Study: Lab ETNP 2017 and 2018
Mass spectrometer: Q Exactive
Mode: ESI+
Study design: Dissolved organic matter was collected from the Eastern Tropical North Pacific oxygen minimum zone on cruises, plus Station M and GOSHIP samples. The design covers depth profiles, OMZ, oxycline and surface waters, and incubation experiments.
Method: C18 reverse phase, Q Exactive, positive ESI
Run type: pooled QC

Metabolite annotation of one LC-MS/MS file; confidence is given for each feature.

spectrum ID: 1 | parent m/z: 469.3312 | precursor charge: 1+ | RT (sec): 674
81.0702 = 8 [C6H9+]
89.0599 = 9
95.0857 = 11 [C7H11+]
109.1015 = 11 [C8H13+]
121.1014 = 8 [C9H13+]
140.0377 = 17
353.2471 = 9 [C24H33O2+]
383.2582 = 100 [C25H35O3+]
437.3047 = 7 [C29H41O3+]
469.3269 = 15 [C30H45O4+ (precursor)]
Assignment: The ion is C30H45O4+.

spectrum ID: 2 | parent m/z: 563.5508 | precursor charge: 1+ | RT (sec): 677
83.0857 = 22 [C6H11+]
95.0857 = 20 [C7H11+]
97.1013 = 27 [C7H13+]
109.1013 = 22 [C8H13+]
111.1168 = 13 [C8H15+]
121.1014 = 15 [C9H13+]
135.1169 = 19 [C10H15+]
247.2430 = 25 [C18H31+]
265.2531 = 28 [C18H33O+]
282.2794 = 100 [C18H36NO+]
Assignment: The ion is C36H71N2O2+. Class: Fatty Acyls.

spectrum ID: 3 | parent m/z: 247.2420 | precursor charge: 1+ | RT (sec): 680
81.0702 = 24 [C6H9+]
93.0699 = 27 [C7H9+]
95.0857 = 25 [C7H11+]
107.0855 = 32 [C8H11+]
121.1013 = 40 [C9H13+]
135.1169 = 48 [C10H15+]
149.1327 = 31 [C11H17+]
163.1484 = 16 [C12H19+]
205.1204 = 34
247.2422 = 100 [C18H31+ (precursor)]
Assignment: The ion is C18H31+. May be an in-source fragment.

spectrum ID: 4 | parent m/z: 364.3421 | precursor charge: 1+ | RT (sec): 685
82.0653 = 40
83.0494 = 11 [C5H7O+]
85.1012 = 19 [C6H13+]
89.0598 = 100
100.0758 = 19
107.0703 = 7 [C4H11O3+]
133.0860 = 33
149.0237 = 7
151.0966 = 75 [C6H15O4+]
347.3152 = 17 [C20H43O4+]
Assignment: The ion is C20H46NO4+. Class: Organooxygen compounds.

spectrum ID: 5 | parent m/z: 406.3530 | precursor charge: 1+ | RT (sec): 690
83.0858 = 5 [C6H11+]
142.1592 = 100
283.2635 = 29
360.3242 = 5
Assignment: The ion is C22H48NO5+. Class: Fatty Acyls.

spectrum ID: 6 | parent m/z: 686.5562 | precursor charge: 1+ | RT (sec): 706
95.0855 = 29 [C7H11+]
101.0598 = 16 [C5H9O2+]
109.1011 = 23 [C8H13+]
111.0442 = 29 [C6H7O2+]
129.0548 = 30 [C6H9O3+]
185.0809 = 62 [C9H13O4+]
313.2739 = 16 [C19H37O3+]
413.2901 = 38 [C23H41O6+]
441.3212 = 40 [C25H45O6+]
523.4722 = 100 [C33H63O4+]
Assignment: Best ion formula, uncertain: C39H76NO8+.
